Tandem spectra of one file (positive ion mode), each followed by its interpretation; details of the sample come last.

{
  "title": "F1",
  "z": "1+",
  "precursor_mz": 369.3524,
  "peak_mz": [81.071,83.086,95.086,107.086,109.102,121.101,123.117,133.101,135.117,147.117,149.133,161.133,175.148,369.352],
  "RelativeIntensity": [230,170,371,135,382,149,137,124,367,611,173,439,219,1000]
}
Ion formula C27H45+; adduct and structure open. Eluted at 0.1 min.

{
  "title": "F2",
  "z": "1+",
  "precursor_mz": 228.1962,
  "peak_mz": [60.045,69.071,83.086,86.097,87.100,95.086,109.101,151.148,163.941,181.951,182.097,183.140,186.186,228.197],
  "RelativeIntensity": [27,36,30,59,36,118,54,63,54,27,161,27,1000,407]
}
Fragment formulas: 186.186 C11H24NO+, 151.148 C11H19+, 95.086 C7H11+, 86.097 C5H12N+. Ion C13H26NO2+, likely [M+H]+ of C13H25NO2; structure open. Eluted at 0.1 min.
Possible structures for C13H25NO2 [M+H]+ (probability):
14% N-(9-methyl-8-oxodecyl)acetamide, CC(=O)NCCCCCCCC(=O)C(C)C
13% N-(10-oxoundecyl)acetamide, CC(=O)CCCCCCCCCNC(C)=O
12% CCCC(O)CC1CCCC(CC(C)=O)N1
4% N-(8-oxoundecyl)acetamide, CCCC(=O)CCCCCCCNC(C)=O
57% something else

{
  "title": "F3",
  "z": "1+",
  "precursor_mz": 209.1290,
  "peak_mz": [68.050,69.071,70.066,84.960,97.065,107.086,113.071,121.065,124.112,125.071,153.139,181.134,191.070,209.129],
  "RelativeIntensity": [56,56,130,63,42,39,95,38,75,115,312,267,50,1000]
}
Peaks explained: 181.134 C10H17N2O+, 153.139 C9H17N2+, 125.071 C6H9N2O+, 124.112 C8H14N+, 113.071 C5H9N2O+, 70.066 C4H8N+. Ion formula C11H17N2O2+; adduct and structure open. Eluted at 0.1 min.

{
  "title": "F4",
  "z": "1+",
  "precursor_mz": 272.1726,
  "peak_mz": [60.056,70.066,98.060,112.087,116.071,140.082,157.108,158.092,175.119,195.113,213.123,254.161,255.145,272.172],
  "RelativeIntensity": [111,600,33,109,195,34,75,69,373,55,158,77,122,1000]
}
Ion formula C11H22N5O3+; adduct and structure open. Likely class: Carboxylic acids and derivatives. Eluted at 0.3 min.

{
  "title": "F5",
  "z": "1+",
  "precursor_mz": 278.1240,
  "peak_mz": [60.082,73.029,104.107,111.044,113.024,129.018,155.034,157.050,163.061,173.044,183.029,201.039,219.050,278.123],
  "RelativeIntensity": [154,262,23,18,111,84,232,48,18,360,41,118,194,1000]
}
Peaks explained: 173.044 C7H9O5+, 73.029 C3H5O2+. Ion formula C11H20NO7+; adduct and structure open. Eluted at 0.4 min.
Possible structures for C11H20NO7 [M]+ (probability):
30% C[N+](C)(C)CCOC(=O)CC(O)(CC(=O)O)C(=O)O
26% C[N+](C)(C)CCOC(=O)C(O)(CC(=O)O)CC(=O)O
6% C[N+](C)(C)CCOC(=O)CC(C(=O)O)C(O)C(=O)O
5% C[N+](C)(C)CCOC(=O)C(O)C(CC(=O)O)C(=O)O
33% something else

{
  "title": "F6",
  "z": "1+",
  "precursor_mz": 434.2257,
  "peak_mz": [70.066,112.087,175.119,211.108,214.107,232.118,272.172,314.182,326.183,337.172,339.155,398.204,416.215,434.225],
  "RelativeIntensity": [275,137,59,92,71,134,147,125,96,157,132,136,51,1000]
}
Ion C17H32N5O8+, likely [M+H]+ of C17H31N5O8; structure open. Eluted at 0.4 min.

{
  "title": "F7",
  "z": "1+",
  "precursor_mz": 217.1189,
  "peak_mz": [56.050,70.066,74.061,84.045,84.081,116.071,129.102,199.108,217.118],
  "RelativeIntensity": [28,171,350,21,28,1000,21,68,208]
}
Neutral formula C9H16N2O4 ([M+H]+); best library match H-thr-pro-oh, SMILES CC(O)C(N)C(=O)N1CCCC1C(=O)O. Eluted at 0.4 min.

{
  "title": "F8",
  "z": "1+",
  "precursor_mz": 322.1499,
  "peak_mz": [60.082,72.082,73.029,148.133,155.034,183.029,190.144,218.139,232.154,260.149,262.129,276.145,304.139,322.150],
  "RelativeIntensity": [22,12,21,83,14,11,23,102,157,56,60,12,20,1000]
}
Best ion formula, uncertain: C13H24NO8+. Eluted at 0.4 min.
Possible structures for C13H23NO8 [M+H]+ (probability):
14% CN(C)CCCOCCOC(=O)CC(O)(CC(=O)O)C(=O)O (in silico)
86% something else

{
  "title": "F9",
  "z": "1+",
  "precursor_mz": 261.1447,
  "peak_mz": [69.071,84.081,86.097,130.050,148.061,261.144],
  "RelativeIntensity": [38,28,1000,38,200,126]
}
Putatively Leu-Glu (C11H20N2O5, [M+H]+): CC(C)CC(N)C(=O)NC(CCC(=O)O)C(=O)O Could also be Isoleucylglutamate (CCC(C)C(N)C(=O)NC(CCC(=O)O)C(=O)O). Eluted at 0.4 min.

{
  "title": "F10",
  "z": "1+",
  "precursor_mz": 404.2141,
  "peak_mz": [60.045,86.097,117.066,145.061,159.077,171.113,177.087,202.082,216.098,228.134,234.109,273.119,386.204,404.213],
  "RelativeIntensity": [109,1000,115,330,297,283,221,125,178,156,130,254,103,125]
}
Ion C16H30N5O7+, likely [M+H]+ of C16H29N5O7; structure open. Eluted at 0.4 min.
Possible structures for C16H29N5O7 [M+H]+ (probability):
20% CCC(C)C(N)C(=O)NCC(=O)NCC(=O)NC(CO)C(=O)NC(C)C(=O)O (in silico)
80% something else

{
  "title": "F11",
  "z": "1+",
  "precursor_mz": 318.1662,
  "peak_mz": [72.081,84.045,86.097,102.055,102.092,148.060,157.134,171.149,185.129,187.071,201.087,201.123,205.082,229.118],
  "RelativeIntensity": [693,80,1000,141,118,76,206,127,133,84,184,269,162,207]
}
Ion C13H24N3O6+, likely [M+H]+ of C13H23N3O6; structure open. Eluted at 0.5 min.

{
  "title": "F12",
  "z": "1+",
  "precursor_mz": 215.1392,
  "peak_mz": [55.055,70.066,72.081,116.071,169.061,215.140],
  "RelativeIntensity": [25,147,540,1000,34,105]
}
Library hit: Valylproline; C10H18N2O3; [M+H]+; CC(C)C(N)C(=O)N1CCCC1C(=O)O. Regioisomers cannot be ruled out by MS2. Eluted at 0.5 min.

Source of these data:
Organism: Mus musculus
Mass spectrometer: Q Exactive
Preparation in this study: Fecal extracts and synthetic bile acid standards analysed by LC-MS/MS on a Q Exactive; some samples spiked with standards at 0.3 uM.
Sample: material: feces; treatment: no spike-in; genotype: ApoE knockout
Study: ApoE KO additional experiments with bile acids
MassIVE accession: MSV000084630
